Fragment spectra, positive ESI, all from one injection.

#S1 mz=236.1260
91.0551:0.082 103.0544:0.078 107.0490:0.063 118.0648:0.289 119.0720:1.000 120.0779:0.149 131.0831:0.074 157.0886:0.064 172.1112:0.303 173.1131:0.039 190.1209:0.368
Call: Likely formula C13H17NO3 ([M+H]+, ion C13H18NO3+). Likely class: Carboxylic acids and derivatives. Eluted at 61 s.
Annotated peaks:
  91.0551 = C7H7+ (loss of C6H11NO3)
  103.0544 = C8H7+ (loss of C5H11NO3)
  107.0490 = C7H7O+ (loss of C6H11NO2)
  118.0648 = C8H8N+ (loss of C5H10O3)
  131.0831 = C10H11+ (loss of C3H7NO3)
  172.1112 = C12H14N+ (loss of CH2O2 + H2O)
  190.1209 = C12H16NO+ (loss of CH2O2)
Possible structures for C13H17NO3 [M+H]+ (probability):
  CC(=O)C(C)NC(Cc1ccccc1)C(=O)O (in silico), p=19%
  not listed, p=81%

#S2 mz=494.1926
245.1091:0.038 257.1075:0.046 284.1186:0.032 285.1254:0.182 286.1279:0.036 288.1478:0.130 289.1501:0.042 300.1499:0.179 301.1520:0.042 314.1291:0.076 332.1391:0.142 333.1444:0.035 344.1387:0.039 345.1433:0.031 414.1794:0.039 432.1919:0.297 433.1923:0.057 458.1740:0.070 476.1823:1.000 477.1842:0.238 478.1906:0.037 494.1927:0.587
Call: Likely formula C23H28FN3O8 ([M+H]+, ion C23H29FN3O8+). Eluted at 172 s.
Annotated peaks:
  288.1478 = C16H19FN3O+
  314.1291 = C17H17FN3O2+ (loss of C6H12O6)
  332.1391 = C17H19FN3O3+ (loss of C6H10O5)
  432.1919 = C22H27FN3O5+ (loss of CH2O3)
  476.1823 = C23H27FN3O7+ (loss of H2O)
  494.1927 = precursor
Possible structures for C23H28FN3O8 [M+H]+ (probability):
  O=C(O)c1cn(C2CC2)c2cc(N3CCN(CC(=O)C(O)C(O)C(O)CO)CC3)c(F)cc2c1=O (in silico), p=15%
  O=C(O)c1cn(C2CC2)c2cc(N3CCN(C4OC(CO)C(O)C(O)C4O)CC3)c(F)cc2c1=O, p=12%
  not listed, p=73%

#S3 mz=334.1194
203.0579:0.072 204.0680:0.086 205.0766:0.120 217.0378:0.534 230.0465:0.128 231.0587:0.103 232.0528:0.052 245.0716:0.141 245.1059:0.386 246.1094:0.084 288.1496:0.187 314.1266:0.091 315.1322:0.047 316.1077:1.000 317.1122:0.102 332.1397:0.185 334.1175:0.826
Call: Likely formula C16H16FN3O4 ([M+H]+, ion C16H17FN3O4+). Eluted at 211 s.
Annotated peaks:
  205.0766 = C11H10FN2O+ (loss of C5H7NO3)
  245.1059 = C14H14FN2O+ (loss of C2H3NO3)
  316.1077 = C16H15FN3O3+ (loss of H2O)
  334.1175 = precursor
Possible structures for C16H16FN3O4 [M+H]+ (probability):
  O=CNCCNc1cc2c(cc1F)c(=O)c(C(=O)O)cn2C1CC1 (in silico), p=17%
  CC1COc2c(N3CC(N)C3)c(F)cc3c(=O)c(C(=O)O)cn1c23, p=8%
  not listed, p=75%

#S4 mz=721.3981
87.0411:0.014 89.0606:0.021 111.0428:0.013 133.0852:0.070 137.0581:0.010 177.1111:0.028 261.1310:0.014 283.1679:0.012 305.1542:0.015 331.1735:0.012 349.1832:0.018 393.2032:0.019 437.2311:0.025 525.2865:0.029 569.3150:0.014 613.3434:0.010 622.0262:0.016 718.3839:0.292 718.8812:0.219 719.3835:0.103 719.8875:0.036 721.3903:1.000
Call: No annotation. Eluted at 237 s.

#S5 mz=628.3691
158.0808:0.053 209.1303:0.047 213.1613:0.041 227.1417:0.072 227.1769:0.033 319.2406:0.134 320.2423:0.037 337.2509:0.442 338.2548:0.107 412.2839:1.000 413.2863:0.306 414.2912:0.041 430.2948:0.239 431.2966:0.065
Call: Likely formula C32H53NO11 ([M+H]+, ion C32H54NO11+). Likely class: Steroids and steroid derivatives. Eluted at 267 s.
Annotated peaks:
  158.0808 = C7H12NO3+
  209.1303 = C16H17+
  213.1613 = C16H21+
  227.1417 = C16H19O+
  319.2406 = C24H31+
  337.2509 = C24H33O+
  412.2839 = C19H42NO8+
  430.2948 = C26H40NO4+ (loss of C6H14O7)
Possible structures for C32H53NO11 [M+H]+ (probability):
  CC(CCC(=O)NCC(=O)O)C1CCC2C3C(O)CC4CC(OC5OC(CO)C(O)C(O)C5O)CCC4(C)C3CC(O)C12C (in silico), p=18%
  not listed, p=82%

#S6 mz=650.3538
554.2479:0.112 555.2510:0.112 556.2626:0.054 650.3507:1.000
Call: Likely formula C32H53NO11 ([M+Na]+, ion C32H53NNaO11+). Likely class: Steroids and steroid derivatives. Another ion of the same compound would help confirm this. Eluted at 268 s.
Annotated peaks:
  554.2479 = C25H41NNaO11+ (loss of C7H12)
  556.2626 = C25H43NNaO11+ (loss of C7H10)
  650.3507 = precursor

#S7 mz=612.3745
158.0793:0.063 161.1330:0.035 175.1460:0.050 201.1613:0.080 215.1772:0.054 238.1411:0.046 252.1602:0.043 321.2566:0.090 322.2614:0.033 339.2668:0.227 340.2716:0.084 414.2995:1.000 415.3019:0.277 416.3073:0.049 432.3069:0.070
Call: Likely formula C32H53NO10 ([M+H]+, ion C32H54NO10+). Likely class: Steroids and steroid derivatives. Eluted at 288 s.
Annotated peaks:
  158.0793 = C7H12NO3+
  175.1460 = C13H19+
  201.1613 = C15H21+
  215.1772 = C16H23+
  238.1411 = C13H20NO3+
  252.1602 = C14H22NO3+
  321.2566 = C24H33+
  339.2668 = C24H35O+
  414.2995 = C26H40NO3+ (loss of C6H14O7)
  432.3069 = C26H42NO4+ (loss of C6H12O6)
Possible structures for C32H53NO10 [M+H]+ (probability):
  CC(CCC(=O)NCC(=O)O)C1CCC2C3C(O)CC4CC(OC5OC(CO)C(O)C(O)C5O)CCC4(C)C3CCC12C (in silico), p=11%
  CC(CCC(=O)NCC(=O)O)C1CCC2C3CCC4CC(OC5OC(CO)C(O)C(O)C5O)CCC4(C)C3CC(O)C12C, p=6%
  not listed, p=83%

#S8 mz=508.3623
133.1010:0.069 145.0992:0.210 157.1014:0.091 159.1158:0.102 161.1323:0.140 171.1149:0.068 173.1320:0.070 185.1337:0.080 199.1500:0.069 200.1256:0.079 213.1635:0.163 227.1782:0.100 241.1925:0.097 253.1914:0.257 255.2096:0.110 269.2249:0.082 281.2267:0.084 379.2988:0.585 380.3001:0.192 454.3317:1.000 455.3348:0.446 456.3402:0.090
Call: Likely formula C29H49NO6 ([M+H]+, ion C29H50NO6+). Likely class: Steroids and steroid derivatives. Eluted at 333 s.
Annotated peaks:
  133.1010 = C10H13+
  145.0992 = C11H13+
  157.1014 = C12H13+
  159.1158 = C12H15+
  161.1323 = C12H17+
  171.1149 = C13H15+
  173.1320 = C13H17+
  200.1256 = C10H18NO3+
  213.1635 = C16H21+
  227.1782 = C17H23+
  241.1925 = C18H25+
  253.1914 = C19H25+
  255.2096 = C19H27+
  269.2249 = C20H29+
  454.3317 = C29H44NO3+ (loss of 3 H2O)
Possible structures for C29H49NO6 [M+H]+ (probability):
  CC(CCCC(C)C1CCC2C3C(O)CC4CC(O)CCC4(C)C3CC(O)C12C)C(=O)NCC(=O)O (in silico), p=16%
  not listed, p=84%

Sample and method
Source: Homo sapiens
Acquired on: impact
Treatment: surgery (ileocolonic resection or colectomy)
Clinical group: ulcerative colitis
Material: feces
Title: SEED Grants - IBD Fecal
